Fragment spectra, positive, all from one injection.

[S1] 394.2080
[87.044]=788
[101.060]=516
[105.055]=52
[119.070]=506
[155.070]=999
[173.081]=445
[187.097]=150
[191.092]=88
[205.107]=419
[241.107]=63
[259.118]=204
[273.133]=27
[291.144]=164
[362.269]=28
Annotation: Ion C17H32NO9+, likely [M+NH4]+ of C17H28O9; structure open. Likely class: Carboxylic acids and derivatives. Retention 7.5 min.
Annotated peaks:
291.144 = C13H23O7+ (loss of C4H9NO2)
259.118 = C12H19O6+ (loss of C5H13NO3)
205.107 = C9H17O5+ (loss of C8H15NO4)
191.092 = C8H15O5+
187.097 = C9H15O4+
173.081 = C8H13O4+
155.070 = C8H11O3+
119.070 = C5H11O3+
105.055 = C4H9O3+
101.060 = C5H9O2+
87.044 = C4H7O2+

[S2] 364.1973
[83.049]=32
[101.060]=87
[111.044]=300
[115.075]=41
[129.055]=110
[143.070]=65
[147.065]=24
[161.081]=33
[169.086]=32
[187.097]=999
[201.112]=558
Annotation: Ion C16H30NO8+, likely [M+NH4]+ of C16H26O8; structure open. Likely class: Carboxylic acids and derivatives. Retention 7.5 min.
Annotated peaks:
201.112 = C10H17O4+ (loss of C6H13NO4)
187.097 = C9H15O4+ (loss of C7H15NO4)
143.070 = C7H11O3+
129.055 = C6H9O3+
115.075 = C6H11O2+
111.044 = C6H7O2+
101.060 = C5H9O2+

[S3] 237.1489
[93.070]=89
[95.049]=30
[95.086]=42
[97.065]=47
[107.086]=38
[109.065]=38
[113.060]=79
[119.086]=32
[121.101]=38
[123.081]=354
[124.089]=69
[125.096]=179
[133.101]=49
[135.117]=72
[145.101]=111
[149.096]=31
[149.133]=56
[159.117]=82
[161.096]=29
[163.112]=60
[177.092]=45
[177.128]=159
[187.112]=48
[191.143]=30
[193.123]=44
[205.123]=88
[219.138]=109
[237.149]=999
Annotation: Ion C14H21O3+, likely [M+H]+ of C14H20O3; structure open. Retention 7.6 min.
Annotated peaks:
237.149 = precursor
219.138 = C14H19O2+ (loss of H2O)
205.123 = C13H17O2+ (loss of CH4O)
193.123 = C12H17O2+ (loss of C2H4O)
191.143 = C13H19O+ (loss of CH2O2)
187.112 = C13H15O+ (loss of CH6O2)
177.128 = C12H17O+ (loss of C2H4O2)
177.092 = C11H13O2+ (loss of C3H8O)
163.112 = C11H15O+ (loss of C3H6O2)
161.096 = C11H13O+ (loss of C3H8O2)
159.117 = C12H15+ (loss of C2H6O3)
149.133 = C11H17+ (loss of C3H4O3)
149.096 = C10H13O+ (loss of C4H8O2)
145.101 = C11H13+ (loss of C3H8O3)
135.117 = C10H15+ (loss of C4H6O3)
133.101 = C10H13+ (loss of C4H8O3)
125.096 = C8H13O+ (loss of C6H8O2)
123.081 = C8H11O+ (loss of C6H10O2)
121.101 = C9H13+ (loss of C5H8O3)
119.086 = C9H11+ (loss of C5H10O3)
113.060 = C6H9O2+ (loss of C8H12O)
109.065 = C7H9O+ (loss of C7H12O2)
107.086 = C8H11+ (loss of C6H10O3)
97.065 = C6H9O+ (loss of C8H12O2)
95.086 = C7H11+ (loss of C7H10O3)
95.049 = C6H7O+ (loss of C8H14O2)
93.070 = C7H9+ (loss of C7H12O3)

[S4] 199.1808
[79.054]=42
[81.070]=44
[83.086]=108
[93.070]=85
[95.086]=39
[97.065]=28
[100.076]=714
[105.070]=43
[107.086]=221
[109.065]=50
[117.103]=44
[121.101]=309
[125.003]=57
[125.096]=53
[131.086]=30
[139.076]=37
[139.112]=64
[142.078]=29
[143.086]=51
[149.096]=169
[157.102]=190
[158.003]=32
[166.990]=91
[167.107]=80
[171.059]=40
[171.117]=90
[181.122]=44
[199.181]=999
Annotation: Ion C11H23N2O+, likely [M+H]+ of C11H22N2O; structure open. Retention 7.6 min.
Annotated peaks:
199.181 = precursor
139.112 = C9H15O+ (loss of C2H8N2)
125.096 = C8H13O+ (loss of C3H10N2)
121.101 = C9H13+ (loss of C2H10N2O)
117.103 = C5H13N2O+ (loss of C6H10)
109.065 = C7H9O+ (loss of C4H14N2)
107.086 = C8H11+ (loss of C3H12N2O)
105.070 = C8H9+ (loss of C3H14N2O)
100.076 = C5H10NO+ (loss of C6H13N)
95.086 = C7H11+ (loss of C4H12N2O)
93.070 = C7H9+ (loss of C4H14N2O)
83.086 = C6H11+ (loss of C5H12N2O)
81.070 = C6H9+ (loss of C5H14N2O)
79.054 = C6H7+ (loss of C5H16N2O)

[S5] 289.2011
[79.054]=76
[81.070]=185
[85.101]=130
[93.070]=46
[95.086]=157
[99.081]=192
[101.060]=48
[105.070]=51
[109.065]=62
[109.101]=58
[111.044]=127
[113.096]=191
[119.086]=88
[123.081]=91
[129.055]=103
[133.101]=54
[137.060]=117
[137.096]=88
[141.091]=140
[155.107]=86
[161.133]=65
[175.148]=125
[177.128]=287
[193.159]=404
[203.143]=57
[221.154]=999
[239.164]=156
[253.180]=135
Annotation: Ion C15H29O5+, likely [M+H]+ of C15H28O5; structure open. Retention 7.6 min.
Annotated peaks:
253.180 = C15H25O3+ (loss of 2 H2O)
239.164 = C14H23O3+ (loss of CH6O2)
221.154 = C14H21O2+ (loss of CH8O3)
203.143 = C14H19O+ (loss of CH10O4)
193.159 = C13H21O+ (loss of C2H8O4)
177.128 = C12H17O+ (loss of C3H12O4)
175.148 = C13H19+ (loss of C2H10O5)
161.133 = C12H17+ (loss of C3H12O5)
155.107 = C9H15O2+ (loss of C6H14O3)
141.091 = C8H13O2+ (loss of C7H16O3)
137.096 = C9H13O+ (loss of C6H16O4)
137.060 = C8H9O2+ (loss of C7H20O3)
133.101 = C10H13+ (loss of C5H16O5)
129.055 = C6H9O3+ (loss of C9H20O2)
123.081 = C8H11O+ (loss of C7H18O4)
119.086 = C9H11+ (loss of C6H18O5)
113.096 = C7H13O+ (loss of C8H16O4)
111.044 = C6H7O2+ (loss of C9H22O3)
109.101 = C8H13+ (loss of C7H16O5)
109.065 = C7H9O+ (loss of C8H20O4)
105.070 = C8H9+ (loss of C7H20O5)
101.060 = C5H9O2+ (loss of C10H20O3)
99.081 = C6H11O+ (loss of C9H18O4)
95.086 = C7H11+ (loss of C8H18O5)
93.070 = C7H9+ (loss of C8H20O5)
85.101 = C6H13+
81.070 = C6H9+
79.054 = C6H7+

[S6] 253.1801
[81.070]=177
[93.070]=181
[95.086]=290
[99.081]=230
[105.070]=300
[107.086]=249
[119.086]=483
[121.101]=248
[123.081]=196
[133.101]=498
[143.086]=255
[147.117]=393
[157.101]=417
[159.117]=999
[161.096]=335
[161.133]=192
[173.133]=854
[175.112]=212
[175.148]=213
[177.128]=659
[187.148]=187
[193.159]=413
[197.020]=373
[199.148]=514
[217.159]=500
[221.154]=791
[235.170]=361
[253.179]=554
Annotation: Ion C15H25O3+, likely [M+H]+ of C15H24O3; structure open. Retention 7.6 min.
Annotated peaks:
253.179 = precursor
235.170 = C15H23O2+ (loss of H2O)
221.154 = C14H21O2+ (loss of CH4O)
217.159 = C15H21O+ (loss of 2 H2O)
199.148 = C15H19+ (loss of 3 H2O)
193.159 = C13H21O+ (loss of C2H4O2)
187.148 = C14H19+ (loss of CH6O3)
177.128 = C12H17O+ (loss of C3H8O2)
175.148 = C13H19+ (loss of C2H6O3)
175.112 = C12H15O+ (loss of C3H10O2)
173.133 = C13H17+ (loss of C2H8O3)
161.133 = C12H17+ (loss of C3H8O3)
159.117 = C12H15+ (loss of C3H10O3)
157.101 = C12H13+ (loss of C3H12O3)
147.117 = C11H15+ (loss of C4H10O3)
133.101 = C10H13+ (loss of C5H12O3)
123.081 = C8H11O+ (loss of C7H14O2)
121.101 = C9H13+ (loss of C6H12O3)
119.086 = C9H11+ (loss of C6H14O3)
107.086 = C8H11+ (loss of C7H14O3)
105.070 = C8H9+ (loss of C7H16O3)
99.081 = C6H11O+ (loss of C9H14O2)
95.086 = C7H11+ (loss of C8H14O3)
93.070 = C7H9+ (loss of C8H16O3)
81.070 = C6H9+ (loss of C9H16O3)

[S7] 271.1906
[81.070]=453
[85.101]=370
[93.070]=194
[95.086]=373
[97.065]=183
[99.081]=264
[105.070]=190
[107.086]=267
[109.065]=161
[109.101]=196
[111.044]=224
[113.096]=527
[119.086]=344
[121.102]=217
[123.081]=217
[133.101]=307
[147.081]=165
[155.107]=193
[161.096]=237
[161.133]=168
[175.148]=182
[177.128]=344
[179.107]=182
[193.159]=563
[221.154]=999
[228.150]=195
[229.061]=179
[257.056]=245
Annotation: Ion C15H27O4+, likely [M+H]+ of C15H26O4; structure open. Retention 7.6 min.
Annotated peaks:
221.154 = C14H21O2+ (loss of CH6O2)
193.159 = C13H21O+ (loss of C2H6O3)
177.128 = C12H17O+ (loss of C3H10O3)
175.148 = C13H19+ (loss of C2H8O4)
161.133 = C12H17+ (loss of C3H10O4)
155.107 = C9H15O2+ (loss of C6H12O2)
147.081 = C10H11O+ (loss of C5H16O3)
133.101 = C10H13+ (loss of C5H14O4)
123.081 = C8H11O+ (loss of C7H16O3)
121.102 = C9H13+ (loss of C6H14O4)
119.086 = C9H11+ (loss of C6H16O4)
113.096 = C7H13O+ (loss of C8H14O3)
111.044 = C6H7O2+ (loss of C9H20O2)
109.101 = C8H13+ (loss of C7H14O4)
109.065 = C7H9O+ (loss of C8H18O3)
107.086 = C8H11+ (loss of C7H16O4)
105.070 = C8H9+ (loss of C7H18O4)
99.081 = C6H11O+ (loss of C9H16O3)
97.065 = C6H9O+ (loss of C9H18O3)
95.086 = C7H11+ (loss of C8H16O4)
93.070 = C7H9+ (loss of C8H18O4)
85.101 = C6H13+ (loss of C9H14O4)
81.070 = C6H9+ (loss of C9H18O4)

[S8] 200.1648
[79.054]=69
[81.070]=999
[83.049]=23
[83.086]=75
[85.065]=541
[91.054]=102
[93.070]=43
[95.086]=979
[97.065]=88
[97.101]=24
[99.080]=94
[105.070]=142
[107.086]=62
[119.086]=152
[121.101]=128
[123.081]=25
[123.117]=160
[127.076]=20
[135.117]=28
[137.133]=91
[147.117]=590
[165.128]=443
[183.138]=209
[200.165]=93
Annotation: Composition C11H22NO2+; not identified further. Retention 7.7 min.
Annotated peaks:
200.165 = precursor
183.138 = C11H19O2+ (loss of NH3)
165.128 = C11H17O+ (loss of H2O + NH3)
147.117 = C11H15+ (loss of 2 H2O + NH3)
137.133 = C10H17+ (loss of CH5NO2)
123.117 = C9H15+ (loss of C2H7NO2)
121.101 = C9H13+ (loss of C2H9NO2)
119.086 = C9H11+ (loss of C2H11NO2)
107.086 = C8H11+ (loss of C3H11NO2)
105.070 = C8H9+ (loss of C3H13NO2)
99.080 = C6H11O+ (loss of C5H11NO)
97.065 = C6H9O+ (loss of C5H13NO)
95.086 = C7H11+ (loss of C4H11NO2)
93.070 = C7H9+ (loss of C4H13NO2)
91.054 = C7H7+ (loss of C4H15NO2)
85.065 = C5H9O+ (loss of C6H13NO)
83.086 = C6H11+ (loss of C5H11NO2)
81.070 = C6H9+ (loss of C5H13NO2)
79.054 = C6H7+ (loss of C5H15NO2)

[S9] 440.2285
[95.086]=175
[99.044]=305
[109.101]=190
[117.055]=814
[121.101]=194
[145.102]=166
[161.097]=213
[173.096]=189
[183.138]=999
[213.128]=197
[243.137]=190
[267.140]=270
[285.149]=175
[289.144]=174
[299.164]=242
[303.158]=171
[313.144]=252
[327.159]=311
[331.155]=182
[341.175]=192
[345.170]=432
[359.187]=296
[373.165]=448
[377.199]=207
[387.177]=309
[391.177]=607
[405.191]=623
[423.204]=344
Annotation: Ion C22H34NO8+, likely [M+NH4]+ of C22H30O8; structure open. Retention 7.7 min.
Annotated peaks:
423.204 = C22H31O8+ (loss of NH3)
405.191 = C22H29O7+ (loss of H2O + NH3)
391.177 = C21H27O7+ (loss of CH7NO)
373.165 = C21H25O6+ (loss of CH9NO2)
359.187 = C21H27O5+ (loss of CH7NO3)
345.170 = C20H25O5+ (loss of C2H9NO3)
341.175 = C21H25O4+ (loss of CH9NO4)
331.155 = C19H23O5+ (loss of C3H11NO3)
327.159 = C20H23O4+ (loss of C2H11NO4)
313.144 = C19H21O4+ (loss of C3H13NO4)
303.158 = C18H23O4+ (loss of C4H11NO4)
299.164 = C19H23O3+ (loss of C3H11NO5)
289.144 = C17H21O4+ (loss of C5H13NO4)
243.137 = C16H19O2+ (loss of C6H15NO6)
213.128 = C15H17O+
183.138 = C11H19O2+
173.096 = C12H13O+
161.097 = C11H13O+
145.102 = C11H13+
121.101 = C9H13+
117.055 = C5H9O3+
109.101 = C8H13+
99.044 = C5H7O2+
95.086 = C7H11+

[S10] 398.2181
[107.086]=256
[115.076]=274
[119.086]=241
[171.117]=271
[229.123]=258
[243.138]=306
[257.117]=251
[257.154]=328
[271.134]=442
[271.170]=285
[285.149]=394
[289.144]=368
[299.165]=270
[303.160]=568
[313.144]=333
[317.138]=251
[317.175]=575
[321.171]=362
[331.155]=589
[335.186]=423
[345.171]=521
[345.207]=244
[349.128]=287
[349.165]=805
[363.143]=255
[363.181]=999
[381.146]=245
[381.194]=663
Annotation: Ion C20H32NO7+, likely [M+NH4]+ of C20H28O7; structure open. Retention 7.7 min.
Annotated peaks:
363.181 = C20H27O6+ (loss of H2O + NH3)
349.165 = C19H25O6+ (loss of CH7NO)
345.171 = C20H25O5+ (loss of 2 H2O + NH3)
335.186 = C19H27O5+ (loss of CH5NO2)
331.155 = C19H23O5+ (loss of CH9NO2)
321.171 = C18H25O5+ (loss of C2H7NO2)
317.175 = C19H25O4+ (loss of CH7NO3)
317.138 = C18H21O5+ (loss of C2H11NO2)
313.144 = C19H21O4+ (loss of CH11NO3)
303.160 = C18H23O4+ (loss of C2H9NO3)
299.165 = C19H23O3+ (loss of CH9NO4)
289.144 = C17H21O4+ (loss of C3H11NO3)
285.149 = C18H21O3+ (loss of C2H11NO4)
271.170 = C18H23O2+ (loss of C2H9NO5)
271.134 = C17H19O3+ (loss of C3H13NO4)
257.154 = C17H21O2+ (loss of C3H11NO5)
171.117 = C13H15+
119.086 = C9H11+
115.076 = C6H11O2+
107.086 = C8H11+

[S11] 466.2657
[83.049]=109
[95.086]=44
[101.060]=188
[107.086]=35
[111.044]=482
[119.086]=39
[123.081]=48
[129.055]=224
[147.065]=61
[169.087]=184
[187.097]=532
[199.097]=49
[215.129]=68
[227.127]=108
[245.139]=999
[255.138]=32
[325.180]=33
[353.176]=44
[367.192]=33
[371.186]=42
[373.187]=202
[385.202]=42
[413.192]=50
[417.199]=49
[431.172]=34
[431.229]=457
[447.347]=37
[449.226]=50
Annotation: Ion C21H40NO10+, likely [M+NH4]+ of C21H36O10; structure open. Retention 7.7 min.
Annotated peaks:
431.229 = C21H35O9+ (loss of H2O + NH3)
373.187 = C18H29O8+ (loss of C3H11NO2)
245.139 = C12H21O5+
215.129 = C11H19O4+
199.097 = C10H15O4+
187.097 = C9H15O4+
169.087 = C9H13O3+
147.065 = C6H11O4+
129.055 = C6H9O3+
123.081 = C8H11O+
111.044 = C6H7O2+
101.060 = C5H9O2+
95.086 = C7H11+
83.049 = C5H7O+

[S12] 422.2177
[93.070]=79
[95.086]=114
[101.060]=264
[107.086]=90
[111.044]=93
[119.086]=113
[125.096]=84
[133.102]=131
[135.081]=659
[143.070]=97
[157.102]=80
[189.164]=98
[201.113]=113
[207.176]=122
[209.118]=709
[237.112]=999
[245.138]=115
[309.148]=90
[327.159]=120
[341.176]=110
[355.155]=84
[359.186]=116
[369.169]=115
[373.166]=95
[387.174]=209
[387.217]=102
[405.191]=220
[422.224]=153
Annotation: Ion C22H32NO7+, likely [M+NH4]+ of C22H28O7; structure open. Likely class: Benzene and substituted derivatives. Retention 7.7 min.
Annotated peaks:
405.191 = C22H29O7+ (loss of NH3)
373.166 = C21H25O6+ (loss of CH7NO)
369.169 = C22H25O5+ (loss of 2 H2O + NH3)
359.186 = C21H27O5+ (loss of CH5NO2)
355.155 = C21H23O5+ (loss of CH9NO2)
341.176 = C21H25O4+ (loss of CH7NO3)
327.159 = C20H23O4+ (loss of C2H9NO3)
245.138 = C12H21O5+ (loss of C10H11NO2)
237.112 = C13H17O4+ (loss of C9H15NO3)
209.118 = C12H17O3+
207.176 = C14H23O+
201.113 = C10H17O4+
189.164 = C14H21+
157.102 = C12H13+
143.070 = C7H11O3+
135.081 = C9H11O+
133.102 = C10H13+
125.096 = C8H13O+
119.086 = C9H11+
111.044 = C6H7O2+
107.086 = C8H11+
101.060 = C5H9O2+
95.086 = C7H11+
93.070 = C7H9+

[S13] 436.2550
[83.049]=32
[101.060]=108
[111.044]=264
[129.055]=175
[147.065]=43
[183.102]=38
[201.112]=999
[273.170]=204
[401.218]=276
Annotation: Composition C20H38NO9+; not identified further. Likely class: Hydroxy acids and derivatives. Retention 7.7 min.
Annotated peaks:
401.218 = C20H33O8+ (loss of H2O + NH3)
273.170 = C14H25O5+ (loss of C6H13NO4)
201.112 = C10H17O4+
147.065 = C6H11O4+
129.055 = C6H9O3+
111.044 = C6H7O2+
101.060 = C5H9O2+

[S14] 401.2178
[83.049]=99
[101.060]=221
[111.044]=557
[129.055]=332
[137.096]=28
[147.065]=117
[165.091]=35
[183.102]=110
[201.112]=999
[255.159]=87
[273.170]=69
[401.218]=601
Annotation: Composition C20H33O8+; not identified further. Likely class: Carboxylic acids and derivatives. Retention 7.8 min.
Annotated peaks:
401.218 = precursor
273.170 = C14H25O5+ (loss of C6H8O3)
255.159 = C14H23O4+ (loss of C6H10O4)
201.112 = C10H17O4+
183.102 = C10H15O3+
147.065 = C6H11O4+
129.055 = C6H9O3+
111.044 = C6H7O2+
101.060 = C5H9O2+
83.049 = C5H7O+

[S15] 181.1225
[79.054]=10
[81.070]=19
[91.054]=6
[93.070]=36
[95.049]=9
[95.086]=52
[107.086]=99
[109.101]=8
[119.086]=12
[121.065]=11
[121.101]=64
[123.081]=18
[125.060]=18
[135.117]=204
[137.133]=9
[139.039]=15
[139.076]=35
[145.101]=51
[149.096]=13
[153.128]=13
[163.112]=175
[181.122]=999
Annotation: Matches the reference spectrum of Dihydroactinidiolide. Formula C11H16O2, ion [M+H]+, structure C1CCC(C)(C)C2=CC(=O)OC12C. Class: Organoheterocyclic compounds / Benzofurans. Retention 7.8 min.
Annotated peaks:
181.122 = precursor
163.112 = C11H15O+ (loss of H2O)
153.128 = C10H17O+ (loss of CO)
145.101 = C11H13+ (loss of 2 H2O)
139.076 = C8H11O2+ (loss of C3H6)
137.133 = C10H17+ (loss of CO2)
135.117 = C10H15+ (loss of CH2O2)
125.060 = C7H9O2+ (loss of C4H8)
123.081 = C8H11O+ (loss of C3H6O)
121.101 = C9H13+ (loss of C2H4O2)
119.086 = C9H11+ (loss of C2H6O2)
109.101 = C8H13+ (loss of C3H4O2)
107.086 = C8H11+ (loss of C3H6O2)
95.086 = C7H11+ (loss of C4H6O2)
93.070 = C7H9+ (loss of C4H8O2)
81.070 = C6H9+ (loss of C5H8O2)

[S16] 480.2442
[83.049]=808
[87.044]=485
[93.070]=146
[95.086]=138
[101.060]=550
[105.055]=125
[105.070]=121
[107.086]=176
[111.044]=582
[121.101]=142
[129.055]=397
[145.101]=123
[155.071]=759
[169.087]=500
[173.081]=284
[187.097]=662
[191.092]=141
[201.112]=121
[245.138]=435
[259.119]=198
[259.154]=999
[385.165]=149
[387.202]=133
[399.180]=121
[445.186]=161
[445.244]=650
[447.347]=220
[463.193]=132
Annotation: Ion C21H38NO11+, likely [M+NH4]+ of C21H34O11; structure open. Retention 7.9 min.
Annotated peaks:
387.202 = C19H31O8+ (loss of C2H7NO3)
259.154 = C13H23O5+
259.119 = C12H19O6+
245.138 = C12H21O5+
201.112 = C10H17O4+
191.092 = C8H15O5+
187.097 = C9H15O4+
173.081 = C8H13O4+
169.087 = C9H13O3+
155.071 = C8H11O3+
145.101 = C11H13+
129.055 = C6H9O3+
121.101 = C9H13+
111.044 = C6H7O2+
107.086 = C8H11+
105.070 = C8H9+
105.055 = C4H9O3+
101.060 = C5H9O2+
95.086 = C7H11+
93.070 = C7H9+
87.044 = C4H7O2+
83.049 = C5H7O+

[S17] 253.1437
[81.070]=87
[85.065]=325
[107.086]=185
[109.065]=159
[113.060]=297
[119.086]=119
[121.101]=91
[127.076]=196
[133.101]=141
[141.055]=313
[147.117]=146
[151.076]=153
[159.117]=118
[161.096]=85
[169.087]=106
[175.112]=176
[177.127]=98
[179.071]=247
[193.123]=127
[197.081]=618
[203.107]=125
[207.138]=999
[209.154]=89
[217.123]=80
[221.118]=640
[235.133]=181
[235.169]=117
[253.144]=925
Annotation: Ion C14H21O4+, likely [M+H]+ of C14H20O4; structure open. Retention 7.9 min.
Annotated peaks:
253.144 = precursor
235.133 = C14H19O3+ (loss of H2O)
221.118 = C13H17O3+ (loss of CH4O)
217.123 = C14H17O2+ (loss of 2 H2O)
209.154 = C13H21O2+ (loss of CO2)
207.138 = C13H19O2+ (loss of CH2O2)
203.107 = C13H15O2+ (loss of CH6O2)
197.081 = C10H13O4+ (loss of C4H8)
193.123 = C12H17O2+ (loss of C2H4O2)
179.071 = C10H11O3+ (loss of C4H10O)
177.127 = C12H17O+ (loss of C2H4O3)
175.112 = C12H15O+ (loss of C2H6O3)
169.087 = C9H13O3+ (loss of C5H8O)
161.096 = C11H13O+ (loss of C3H8O3)
159.117 = C12H15+ (loss of C2H6O4)
151.076 = C9H11O2+ (loss of C5H10O2)
147.117 = C11H15+ (loss of C3H6O4)
141.055 = C7H9O3+ (loss of C7H12O)
133.101 = C10H13+ (loss of C4H8O4)
127.076 = C7H11O2+ (loss of C7H10O2)
121.101 = C9H13+ (loss of C5H8O4)
119.086 = C9H11+ (loss of C5H10O4)
113.060 = C6H9O2+ (loss of C8H12O2)
109.065 = C7H9O+ (loss of C7H12O3)
107.086 = C8H11+ (loss of C6H10O4)
85.065 = C5H9O+ (loss of C9H12O3)
81.070 = C6H9+ (loss of C8H12O4)

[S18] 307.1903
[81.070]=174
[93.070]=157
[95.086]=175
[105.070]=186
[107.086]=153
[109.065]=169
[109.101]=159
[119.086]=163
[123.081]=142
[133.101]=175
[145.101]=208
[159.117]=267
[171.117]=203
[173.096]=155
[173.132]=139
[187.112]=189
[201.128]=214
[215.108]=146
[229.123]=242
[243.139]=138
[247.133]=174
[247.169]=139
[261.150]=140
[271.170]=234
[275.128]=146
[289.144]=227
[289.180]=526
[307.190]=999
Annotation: Composition C18H27O4+; not identified further. Retention 7.9 min.
Annotated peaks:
307.190 = precursor
289.180 = C18H25O3+ (loss of H2O)
271.170 = C18H23O2+ (loss of 2 H2O)
261.150 = C16H21O3+ (loss of C2H6O)
247.169 = C16H23O2+ (loss of C2H4O2)
247.133 = C15H19O3+ (loss of C3H8O)
243.139 = C16H19O2+ (loss of C2H8O2)
229.123 = C15H17O2+ (loss of C3H10O2)
201.128 = C14H17O+ (loss of C4H10O3)
187.112 = C13H15O+ (loss of C5H12O3)
173.132 = C13H17+ (loss of C5H10O4)
173.096 = C12H13O+ (loss of C6H14O3)
171.117 = C13H15+ (loss of C5H12O4)
159.117 = C12H15+ (loss of C6H12O4)
145.101 = C11H13+ (loss of C7H14O4)
133.101 = C10H13+ (loss of C8H14O4)
123.081 = C8H11O+ (loss of C10H16O3)
119.086 = C9H11+ (loss of C9H16O4)
109.101 = C8H13+ (loss of C10H14O4)
109.065 = C7H9O+ (loss of C11H18O3)
107.086 = C8H11+
105.070 = C8H9+
95.086 = C7H11+
93.070 = C7H9+
81.070 = C6H9+

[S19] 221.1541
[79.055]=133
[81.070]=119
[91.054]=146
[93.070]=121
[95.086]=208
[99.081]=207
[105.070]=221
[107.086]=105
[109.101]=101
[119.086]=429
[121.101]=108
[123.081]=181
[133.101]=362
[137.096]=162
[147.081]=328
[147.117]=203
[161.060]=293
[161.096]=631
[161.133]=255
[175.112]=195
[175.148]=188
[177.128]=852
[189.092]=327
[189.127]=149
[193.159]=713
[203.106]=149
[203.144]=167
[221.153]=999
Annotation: Composition C14H21O2+; not identified further. Retention 7.9 min.
Annotated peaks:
221.153 = precursor
203.144 = C14H19O+ (loss of H2O)
193.159 = C13H21O+ (loss of CO)
189.127 = C13H17O+ (loss of CH4O)
177.128 = C12H17O+ (loss of C2H4O)
175.148 = C13H19+ (loss of CH2O2)
175.112 = C12H15O+ (loss of C2H6O)
161.133 = C12H17+ (loss of C2H4O2)
161.096 = C11H13O+ (loss of C3H8O)
147.117 = C11H15+ (loss of C3H6O2)
147.081 = C10H11O+ (loss of C4H10O)
137.096 = C9H13O+ (loss of C5H8O)
133.101 = C10H13+ (loss of C4H8O2)
123.081 = C8H11O+ (loss of C6H10O)
121.101 = C9H13+ (loss of C5H8O2)
119.086 = C9H11+ (loss of C5H10O2)
109.101 = C8H13+ (loss of C6H8O2)
107.086 = C8H11+ (loss of C6H10O2)
105.070 = C8H9+ (loss of C6H12O2)
99.081 = C6H11O+ (loss of C8H10O)
95.086 = C7H11+ (loss of C7H10O2)
93.070 = C7H9+ (loss of C7H12O2)
91.054 = C7H7+ (loss of C7H14O2)
81.070 = C6H9+ (loss of C8H12O2)
79.055 = C6H7+ (loss of C8H14O2)

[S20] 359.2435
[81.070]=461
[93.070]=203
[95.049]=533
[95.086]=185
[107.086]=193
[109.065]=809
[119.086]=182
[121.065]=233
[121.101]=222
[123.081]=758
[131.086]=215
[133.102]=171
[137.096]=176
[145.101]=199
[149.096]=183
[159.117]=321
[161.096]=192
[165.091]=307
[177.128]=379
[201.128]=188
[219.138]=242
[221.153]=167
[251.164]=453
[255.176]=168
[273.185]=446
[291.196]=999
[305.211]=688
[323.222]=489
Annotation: Ion C19H35O6+, likely [M+H]+ of C19H34O6; structure open. Likely class: Fatty Acyls. Retention 7.9 min.
Annotated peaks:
323.222 = C19H31O4+ (loss of 2 H2O)
305.211 = C19H29O3+ (loss of 3 H2O)
291.196 = C18H27O3+ (loss of CH8O3)
273.185 = C18H25O2+ (loss of CH10O4)
177.128 = C12H17O+ (loss of C7H18O5)
165.091 = C10H13O2+ (loss of C9H22O4)
161.096 = C11H13O+ (loss of C8H22O5)
159.117 = C12H15+
149.096 = C10H13O+
145.101 = C11H13+
137.096 = C9H13O+
133.102 = C10H13+
131.086 = C10H11+
123.081 = C8H11O+
121.101 = C9H13+
121.065 = C8H9O+
119.086 = C9H11+
109.065 = C7H9O+
107.086 = C8H11+
95.086 = C7H11+
95.049 = C6H7O+
93.070 = C7H9+
81.070 = C6H9+

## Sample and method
Source given for the study: environmental samples
MS platform: Q Exactive
Study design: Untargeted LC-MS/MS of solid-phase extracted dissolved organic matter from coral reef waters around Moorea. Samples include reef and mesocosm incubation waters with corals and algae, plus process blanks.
Setting: coral reef, Moorea
Material: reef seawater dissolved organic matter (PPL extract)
Extract: solid-phase extraction (PPL)
Project: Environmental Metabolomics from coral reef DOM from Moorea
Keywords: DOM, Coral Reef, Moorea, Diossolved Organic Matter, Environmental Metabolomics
